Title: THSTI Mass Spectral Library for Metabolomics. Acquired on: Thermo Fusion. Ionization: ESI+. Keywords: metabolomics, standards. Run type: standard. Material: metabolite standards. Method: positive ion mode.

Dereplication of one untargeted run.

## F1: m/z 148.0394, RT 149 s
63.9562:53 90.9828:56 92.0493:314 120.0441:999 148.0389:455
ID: C8H6NO2+; most likely C8H5NO2 as [M+H]+. No structure assigned. (p = 0.96).
Chance of each structure for C8H5NO2 [M+H]+: Isatin, O=C1C(O)=Nc2ccccc21 (0.43) | Indole-5,6-quinone, O=C1C=c2cc[nH]c2=CC1=O (0.04) | other (0.53)
Assigned peaks: m/z 92.0493 C6H6N+ (C2O2 lost) | m/z 120.0441 C7H6NO+ (CO lost) | m/z 148.0389 C8H6NO2+ (precursor)

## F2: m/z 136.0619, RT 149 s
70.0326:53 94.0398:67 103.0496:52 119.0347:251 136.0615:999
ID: Ion formula C5H6N5+; adduct and structure open. (p = 1.00).
Assigned peaks: m/z 94.0398 C4H4N3+ (CH2N2 lost) | m/z 119.0347 C5H3N4+ (NH3 lost) | m/z 136.0615 C5H6N5+ (precursor)

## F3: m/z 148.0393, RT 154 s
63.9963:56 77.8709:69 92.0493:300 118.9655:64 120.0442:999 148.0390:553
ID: C8H6NO2+; most likely C8H5NO2 as [M+H]+. No structure assigned. (p = 0.96).
Chance of each structure for C8H5NO2 [M+H]+: Isatin, O=C1C(O)=Nc2ccccc21 (0.43) | other (0.57)
Assigned peaks: m/z 92.0493 C6H6N+ (C2O2 lost) | m/z 120.0442 C7H6NO+ (CO lost) | m/z 148.0390 C8H6NO2+ (precursor)

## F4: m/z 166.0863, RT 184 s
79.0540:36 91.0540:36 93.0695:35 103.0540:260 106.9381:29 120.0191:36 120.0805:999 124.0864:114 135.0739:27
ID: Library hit: Phenylalanine; C9H11NO2; [M+H]+; OC(=O)C(N)Cc1ccccc1.
Assigned peaks: m/z 79.0540 C6H7+ (piece *c1ccccc1) | m/z 91.0540 C7H7+ benzyl/tropylium | m/z 93.0695 C7H9+ (piece *Cc1ccccc1) | m/z 103.0540 C8H7+ (CH5NO2 lost) | m/z 120.0805 C8H10N+ phenylalanine immonium

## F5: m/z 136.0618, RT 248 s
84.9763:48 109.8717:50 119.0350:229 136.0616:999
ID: Ion formula C5H6N5+; adduct and structure open. (p = 1.00).
Assigned peaks: m/z 119.0350 C5H3N4+ (NH3 lost) | m/z 136.0616 C5H6N5+ (precursor)

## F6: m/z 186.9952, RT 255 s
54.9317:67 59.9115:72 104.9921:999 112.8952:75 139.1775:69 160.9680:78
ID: No annotation.

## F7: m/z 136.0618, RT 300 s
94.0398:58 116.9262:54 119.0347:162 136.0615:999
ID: Ion formula C5H6N5+; adduct and structure open. (p = 1.00).
Assigned peaks: m/z 94.0398 C4H4N3+ (CH2N2 lost) | m/z 119.0347 C5H3N4+ (NH3 lost) | m/z 136.0615 C5H6N5+ (precursor)

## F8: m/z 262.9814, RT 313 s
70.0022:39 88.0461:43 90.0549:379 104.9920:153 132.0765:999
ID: No confident match or formula.

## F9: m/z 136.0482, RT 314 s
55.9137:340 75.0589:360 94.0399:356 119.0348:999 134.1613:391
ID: Unknown.

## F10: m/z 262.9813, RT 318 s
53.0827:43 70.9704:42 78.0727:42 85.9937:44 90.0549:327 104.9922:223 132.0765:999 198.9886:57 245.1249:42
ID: No confident match or formula.

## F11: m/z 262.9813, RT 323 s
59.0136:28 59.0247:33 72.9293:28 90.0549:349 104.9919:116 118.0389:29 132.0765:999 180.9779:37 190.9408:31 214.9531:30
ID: No annotation.

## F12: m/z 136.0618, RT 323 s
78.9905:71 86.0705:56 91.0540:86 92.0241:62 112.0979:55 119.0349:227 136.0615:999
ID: Ion formula C5H6N5+; adduct and structure open. Class: Imidazopyrimidines. (p = 1.00).
Assigned peaks: m/z 92.0241 C4H2N3+ (CH4N2 lost) | m/z 119.0349 C5H3N4+ (NH3 lost) | m/z 136.0615 C5H6N5+ (precursor)

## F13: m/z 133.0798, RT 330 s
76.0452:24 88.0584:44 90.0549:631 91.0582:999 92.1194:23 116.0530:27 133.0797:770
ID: Unknown.

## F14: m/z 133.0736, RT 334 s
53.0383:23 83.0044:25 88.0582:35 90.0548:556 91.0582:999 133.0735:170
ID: Not annotated.

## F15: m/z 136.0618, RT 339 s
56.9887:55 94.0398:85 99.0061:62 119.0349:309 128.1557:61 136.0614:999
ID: Ion formula C5H6N5+; adduct and structure open. Class: Imidazopyrimidines. (p = 1.00).
Assigned peaks: m/z 94.0398 C4H4N3+ (CH2N2 lost) | m/z 119.0349 C5H3N4+ (NH3 lost) | m/z 136.0614 C5H6N5+ (precursor)

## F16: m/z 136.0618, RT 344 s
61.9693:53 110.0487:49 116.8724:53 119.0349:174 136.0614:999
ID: Ion formula C5H6N5+; adduct and structure open. (p = 1.00).
Assigned peaks: m/z 119.0349 C5H3N4+ (NH3 lost) | m/z 136.0614 C5H6N5+ (precursor)

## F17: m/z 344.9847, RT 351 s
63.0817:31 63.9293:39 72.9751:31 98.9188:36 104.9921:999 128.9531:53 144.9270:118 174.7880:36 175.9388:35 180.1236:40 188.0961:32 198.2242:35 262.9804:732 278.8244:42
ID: No confident match or formula.

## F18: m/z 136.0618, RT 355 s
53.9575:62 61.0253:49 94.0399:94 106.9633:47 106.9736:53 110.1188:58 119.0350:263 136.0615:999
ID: Ion formula C5H6N5+; adduct and structure open. Class: Imidazopyrimidines. (p = 1.00).
Assigned peaks: m/z 94.0399 C4H4N3+ (CH2N2 lost) | m/z 119.0350 C5H3N4+ (NH3 lost) | m/z 136.0615 C5H6N5+ (precursor)

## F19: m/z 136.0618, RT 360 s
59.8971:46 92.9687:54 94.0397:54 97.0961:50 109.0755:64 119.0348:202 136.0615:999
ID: Ion formula C5H6N5+; adduct and structure open. (p = 1.00).
Assigned peaks: m/z 94.0397 C4H4N3+ (CH2N2 lost) | m/z 119.0348 C5H3N4+ (NH3 lost) | m/z 136.0615 C5H6N5+ (precursor)

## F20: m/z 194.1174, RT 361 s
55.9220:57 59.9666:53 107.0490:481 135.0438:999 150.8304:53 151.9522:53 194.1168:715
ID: Ion formula C11H16NO2+; adduct and structure open. (p = 0.99).
Assigned peaks: m/z 107.0490 C7H7O+ (C4H9NO lost) | m/z 135.0438 C8H7O2+ (C3H9N lost) | m/z 194.1168 C11H16NO2+ (precursor)
